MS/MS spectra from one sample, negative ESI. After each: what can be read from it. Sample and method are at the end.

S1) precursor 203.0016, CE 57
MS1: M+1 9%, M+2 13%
59.9618 | 0.097
65.0784 | 0.105
79.9564 | 0.185
104.9511 | 0.103
122.0368 | 0.115
123.0444 | 1.000 C7H7O2- (SO3 lost)
203.0012 | 0.540 C7H7O5S- (precursor)
-> Likely formula C7H8O5S ([M-H]-, ion C7H7O5S-). Likely class: Organic sulfuric acids and derivatives. Confidence 0.97. RT = 0.4 min

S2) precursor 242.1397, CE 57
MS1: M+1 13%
79.9565 | 0.034
118.0292 | 0.035
147.0321 | 0.073
160.0399 | 0.035
162.0557 | 0.198 C9H8NO2- (C3H12O2 lost)
170.1548 | 0.064 C10H20NO- (C2O3 lost)
198.1496 | 1.000 C11H20NO2- (CO2 lost)
242.1400 | 0.063 C12H20NO4- (precursor)
-> Ion formula probably C12H20NO4-. Confidence 0.56. RT = 0.4 min

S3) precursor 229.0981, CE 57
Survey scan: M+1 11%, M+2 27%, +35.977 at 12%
56.0005 | 0.064
62.9266 | 0.061
95.0239 | 0.119 C4H3N2O-
137.0347 | 1.000 C6H5N2O2- (C7H8 lost)
138.0426 | 0.090
169.1828 | 0.066
185.1370 | 0.098
229.0972 | 0.302 C13H13N2O2- (precursor)
-> Ion formula probably C13H13N2O2-. Confidence 0.54. RT = 0.5 min

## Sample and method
Mass spectrometer: Thermo Q Exactive HF hybrid Orbitrap
Dose: 20 µM
Run type: medium control
Medium: Brain Heart Infusion
Material: bacterial growth medium
Run details: factor: Azithromycin; chromatography: HILIC; ACQUITY UPLC BEH Amide (150 x 2.1mm,1.7um)
Title: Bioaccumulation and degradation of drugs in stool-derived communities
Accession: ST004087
